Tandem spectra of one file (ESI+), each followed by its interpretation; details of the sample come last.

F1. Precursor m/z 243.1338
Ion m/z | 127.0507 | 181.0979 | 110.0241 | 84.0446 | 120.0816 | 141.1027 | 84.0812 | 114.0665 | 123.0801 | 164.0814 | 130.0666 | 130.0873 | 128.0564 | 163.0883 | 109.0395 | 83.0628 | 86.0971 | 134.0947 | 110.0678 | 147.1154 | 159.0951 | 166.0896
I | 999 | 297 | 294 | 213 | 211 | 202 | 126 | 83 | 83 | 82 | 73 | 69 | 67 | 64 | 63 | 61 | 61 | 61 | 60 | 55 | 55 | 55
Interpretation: Ion formula probably C11H19N2O4+. Retention 0.8 min.
Assigned peaks: 84.0446: C4H6NO+ (C7H13NO3 lost); 84.0812: C5H10N+ (C6H9NO4 lost); 86.0971: C5H12N+ (C6H7NO4 lost); 109.0395: C5H5N2O+ (C6H14O3 lost); 110.0241: C5H4NO2+ (C6H15NO2 lost); 120.0816: C8H10N+ (C3H9NO4 lost); 123.0801: C8H11O+ (C3H8N2O3 lost); 127.0507: C5H7N2O2+ (C6H12O2 lost); 130.0873: C6H12NO2+ (C5H7NO2 lost); 141.1027: C7H13N2O+ (C4H6O3 lost); 181.0979: C9H13N2O2+ (C2H6O2 lost)

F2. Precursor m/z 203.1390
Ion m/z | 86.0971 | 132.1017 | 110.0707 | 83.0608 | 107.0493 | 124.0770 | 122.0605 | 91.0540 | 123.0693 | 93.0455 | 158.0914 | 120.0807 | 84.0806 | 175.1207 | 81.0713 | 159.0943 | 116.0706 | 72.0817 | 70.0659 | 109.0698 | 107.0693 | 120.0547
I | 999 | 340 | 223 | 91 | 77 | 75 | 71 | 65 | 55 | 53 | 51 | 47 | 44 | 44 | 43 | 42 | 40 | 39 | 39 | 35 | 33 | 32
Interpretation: C9H19N2O3+; most likely C9H18N2O3 as [M+H]+. No structure assigned. Retention 0.8 min.
Assigned peaks: 83.0608: C4H7N2+ (C5H12O3 lost); 84.0806: C5H10N+ (C4H9NO3 lost); 86.0971: C5H12N+ (C4H7NO3 lost); 91.0540: C7H7+ (C2H12N2O3 lost); 93.0455: C5H5N2+ (C4H14O3 lost); 107.0493: C7H7O+ (C2H12N2O2 lost); 116.0706: C5H10NO2+ (C4H9NO lost); 120.0807: C8H10N+ (CH9NO3 lost); 122.0605: C7H8NO+ (C2H11NO2 lost); 132.1017: C6H14NO2+ (C3H5NO lost)
Ranked candidates for C9H18N2O3 [M+H]+: Ala-Ile, CCC(C)C(NC(=O)C(C)N)C(=O)O: 30%; Ala-Leu, CC(C)CC(NC(=O)C(C)N)C(=O)O: 10%; other: 60%

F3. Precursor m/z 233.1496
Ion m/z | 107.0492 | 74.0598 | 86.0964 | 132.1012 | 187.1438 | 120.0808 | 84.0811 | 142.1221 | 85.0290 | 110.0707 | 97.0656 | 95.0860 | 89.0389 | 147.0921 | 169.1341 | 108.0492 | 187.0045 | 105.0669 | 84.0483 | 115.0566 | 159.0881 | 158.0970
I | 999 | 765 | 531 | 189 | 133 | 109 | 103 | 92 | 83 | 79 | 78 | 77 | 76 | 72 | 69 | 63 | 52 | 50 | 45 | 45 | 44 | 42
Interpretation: C10H21N2O4+; most likely C10H20N2O4 as [M+H]+. No structure assigned. Retention 0.9 min.
Assigned peaks: 74.0598: C3H8NO+ (C7H13NO3 lost); 84.0811: C5H10N+ (C5H11NO4 lost); 85.0290: C4H5O2+ (C6H16N2O2 lost); 86.0964: C5H12N+ (C5H9NO4 lost); 89.0389: C7H5+ (C3H16N2O4 lost); 95.0860: C7H11+ (C3H10N2O4 lost); 97.0656: C6H9O+ (C4H12N2O3 lost); 105.0669: C3H9N2O2+ (C7H12O2 lost); 107.0492: C7H7O+ (C3H14N2O3 lost); 120.0808: C8H10N+ (C2H11NO4 lost); 132.1012: C6H14NO2+ (C4H7NO2 lost); 142.1221: C8H16NO+ (C2H5NO3 lost); 147.0921: C9H11N2+ (CH10O4 lost); 169.1341: C9H17N2O+ (CH2O2 + H2O lost); 187.1438: C9H19N2O2+ (CH2O2 lost)

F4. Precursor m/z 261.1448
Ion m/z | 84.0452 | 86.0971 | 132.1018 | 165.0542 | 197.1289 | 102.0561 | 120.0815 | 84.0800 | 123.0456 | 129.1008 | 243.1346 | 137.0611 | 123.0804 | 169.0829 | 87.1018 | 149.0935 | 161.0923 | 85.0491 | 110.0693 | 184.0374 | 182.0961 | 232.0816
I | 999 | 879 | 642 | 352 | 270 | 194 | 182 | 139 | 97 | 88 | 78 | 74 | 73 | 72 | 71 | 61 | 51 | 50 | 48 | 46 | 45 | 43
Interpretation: C11H21N2O5+; most likely C11H20N2O5 as [M+H]+. No structure assigned. Class: Carboxylic acids and derivatives. Retention 0.9 min.
Assigned peaks: 84.0452: C4H6NO+ (C7H15NO4 lost); 84.0800: C5H10N+ (C6H11NO5 lost); 86.0971: C5H12N+ (C6H9NO5 lost); 120.0815: C8H10N+ (C3H11NO5 lost); 123.0804: C8H11O+ (C3H10N2O4 lost); 129.1008: C6H13N2O+ (C5H8O4 lost); 132.1018: C6H14NO2+ (C5H7NO3 lost); 161.0923: C6H13N2O3+ (C5H8O2 lost); 165.0542: C9H9O3+ (C2H12N2O2 lost); 169.0829: C4H13N2O5+ (C7H8 lost); 197.1289: C10H17N2O2+ (CH2O2 + H2O lost); 243.1346: C11H19N2O4+ (H2O lost)
Ranked candidates for C11H20N2O5 [M+H]+: Glu-Leu, CC(C)CC(NC(=O)C(N)CCC(=O)O)C(=O)O: 50%; glutamylisoleucine, CCC(C)C(NC(=O)C(N)CCC(=O)O)C(=O)O: 4%; other: 46%

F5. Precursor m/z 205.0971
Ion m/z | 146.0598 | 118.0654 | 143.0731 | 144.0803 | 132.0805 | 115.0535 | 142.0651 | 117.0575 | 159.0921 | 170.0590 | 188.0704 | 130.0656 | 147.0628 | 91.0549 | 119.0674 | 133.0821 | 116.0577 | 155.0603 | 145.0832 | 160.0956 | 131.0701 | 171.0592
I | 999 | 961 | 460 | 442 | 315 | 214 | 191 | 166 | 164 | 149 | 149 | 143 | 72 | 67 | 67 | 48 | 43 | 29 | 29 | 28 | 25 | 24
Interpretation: Putatively Tryptophan (C11H12N2O2, [M+H]+): NC(Cc1c[nH]c2ccccc12)C(=O)O. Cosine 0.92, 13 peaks. Retention 1.2 min.
Assigned peaks: 91.0549: C7H7+ (C4H6N2O2 lost); 115.0535: C9H7+ (C2H6N2O2 lost); 117.0575: C8H7N+•; 118.0654: C8H8N+ (*c1c[nH]c2ccccc12); 130.0656: C9H8N+ indolylmethyl (quinolinium); 132.0805: C9H10N+ (*Cc1c[nH]c2ccccc12); 142.0651: C10H8N+ (CH5NO2 lost); 143.0731: C10H9N+•; 144.0803: C10H10N+ (CH3NO2 lost); 146.0598: C9H8NO+ (C2H5NO lost); 159.0921: C10H11N2+ tryptophan immonium; 170.0590: C11H8NO+ (H2O + NH3 lost); 188.0704: C11H10NO2+ (NH3 lost)

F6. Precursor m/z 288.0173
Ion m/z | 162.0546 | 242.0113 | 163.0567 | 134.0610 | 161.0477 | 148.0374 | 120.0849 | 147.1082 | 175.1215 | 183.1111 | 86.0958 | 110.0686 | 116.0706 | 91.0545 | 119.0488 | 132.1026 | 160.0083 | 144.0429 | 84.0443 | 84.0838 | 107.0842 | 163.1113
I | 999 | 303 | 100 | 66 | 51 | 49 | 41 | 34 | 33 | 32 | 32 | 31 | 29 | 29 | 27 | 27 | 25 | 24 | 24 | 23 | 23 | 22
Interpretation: C10H10NO7S+; most likely C10H9NO7S as [M+H]+. No structure assigned. Retention 1.4 min.
Assigned peaks: 134.0610: C8H8NO+ (C2H2O6S lost); 162.0546: C9H8NO2+ (CH2O5S lost); 242.0113: C9H8NO5S+ (CH2O2 lost)
Ranked candidates for C10H9NO7S [M+H]+: O=C(O)CC1C(=O)Nc2ccc(OS(=O)(=O)O)cc21 (in silico): 17%; other: 83%

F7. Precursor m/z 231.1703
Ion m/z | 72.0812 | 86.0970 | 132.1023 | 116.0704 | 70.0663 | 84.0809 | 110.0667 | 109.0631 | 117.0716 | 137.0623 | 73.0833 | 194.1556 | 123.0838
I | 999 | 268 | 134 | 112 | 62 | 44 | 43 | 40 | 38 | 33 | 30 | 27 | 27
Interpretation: C11H23N2O3+; most likely C11H22N2O3 as [M+H]+. No structure assigned. Retention 1.7 min.
Assigned peaks: 70.0663: C4H8N+ (C7H15NO3 lost); 72.0812: C4H10N+ (C7H13NO3 lost); 84.0809: C5H10N+ (C6H13NO3 lost); 86.0970: C5H12N+ (C6H11NO3 lost); 116.0704: C5H10NO2+ (C6H13NO lost); 132.1023: C6H14NO2+ (C5H9NO lost)

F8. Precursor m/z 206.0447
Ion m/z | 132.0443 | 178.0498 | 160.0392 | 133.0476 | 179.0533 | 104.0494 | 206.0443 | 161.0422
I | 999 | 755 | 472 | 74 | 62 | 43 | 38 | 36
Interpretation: xanthurenic acid, C10H7NO4, [M+H]+, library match (level 2). SMILES O=C(O)c1cc(=O)c2cccc(O)c2[nH]1. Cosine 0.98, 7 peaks. Retention 1.7 min.
Assigned peaks: 104.0494: C7H6N+ (C3H2O4 lost); 132.0443: C8H6NO+ (C2H2O3 lost); 160.0392: C9H6NO2+ (CH2O2 lost); 178.0498: C9H8NO3+ (CO lost); 206.0443: C10H8NO4+ precursor

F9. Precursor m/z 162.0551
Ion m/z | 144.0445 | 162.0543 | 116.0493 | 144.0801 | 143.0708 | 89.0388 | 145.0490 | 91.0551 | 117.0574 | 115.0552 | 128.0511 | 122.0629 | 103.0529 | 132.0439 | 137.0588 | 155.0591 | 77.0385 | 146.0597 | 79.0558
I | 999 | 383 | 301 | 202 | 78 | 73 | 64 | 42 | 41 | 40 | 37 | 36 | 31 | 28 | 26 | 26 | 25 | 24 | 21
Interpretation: C9H8NO2+; most likely C9H7NO2 as [M+H]+. No structure assigned. Retention 1.8 min.
Assigned peaks: 89.0388: C7H5+ (C2H3NO2 lost); 91.0551: C7H7+ (C2HNO2 lost); 116.0493: C8H6N+ (CH2O2 lost); 144.0445: C9H6NO+ (H2O lost); 162.0543: C9H8NO2+ precursor
Ranked candidates for C9H7NO2 [M+H]+: 2,4-Quinolinediol, Oc1cc(O)c2ccccc2n1: 14%; 2,8-Quinolinediol, O=c1ccc2cccc(O)c2[nH]1: 6%; quinoline-2,6-diol, Oc1ccc2nc(O)ccc2c1: 4%; 7-hydroxy-1H-quinolin-2-one, O=c1ccc2ccc(O)cc2[nH]1: 4%; other: 72%

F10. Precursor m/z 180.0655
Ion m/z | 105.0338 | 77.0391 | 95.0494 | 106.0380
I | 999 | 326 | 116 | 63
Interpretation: Ion formula C9H10NO3+; adduct and structure open. Retention 1.9 min.
Assigned peaks: 77.0391: C6H5+ (C3H5NO3 lost); 95.0494: C6H7O+ (C3H3NO2 lost); 105.0338: C7H5O+ (C2H5NO2 lost)

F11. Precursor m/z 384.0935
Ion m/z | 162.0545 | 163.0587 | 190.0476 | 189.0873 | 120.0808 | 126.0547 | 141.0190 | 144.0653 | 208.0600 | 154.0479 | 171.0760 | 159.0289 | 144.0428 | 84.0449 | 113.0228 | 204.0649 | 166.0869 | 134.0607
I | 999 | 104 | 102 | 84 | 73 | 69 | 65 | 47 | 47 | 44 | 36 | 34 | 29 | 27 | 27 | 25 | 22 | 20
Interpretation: C16H18NO10+; most likely C16H17NO10 as [M+H]+. No structure assigned. Retention 2.3 min.
Assigned peaks: 120.0808: C8H10N+; 126.0547: C6H8NO2+; 141.0190: C6H5O4+; 144.0653: C6H10NO3+; 162.0545: C9H8NO2+; 208.0600: C10H10NO4+ (C6H8O6 lost)

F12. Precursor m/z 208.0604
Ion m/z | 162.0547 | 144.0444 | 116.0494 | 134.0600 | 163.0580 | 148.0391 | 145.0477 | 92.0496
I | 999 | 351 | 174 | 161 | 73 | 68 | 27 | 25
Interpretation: Ion formula C10H10NO4+; adduct and structure open. Retention 2.3 min.
Assigned peaks: 116.0494: C8H6N+ (C2H4O4 lost); 134.0600: C8H8NO+ (C2H2O3 lost); 144.0444: C9H6NO+ (CH2O2 + H2O lost); 148.0391: C8H6NO2+ (C2H4O2 lost); 162.0547: C9H8NO2+ (CH2O2 lost)

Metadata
Sample origin: Mus musculus
Acquired on: maXis
Preparation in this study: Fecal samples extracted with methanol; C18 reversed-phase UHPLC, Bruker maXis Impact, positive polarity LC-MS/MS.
Sample metadata: material: feces; method: C18 RP-UHPLC, positive mode, maXis Impact; extract: methanol
Study: SEED Mouse Fecal
Repository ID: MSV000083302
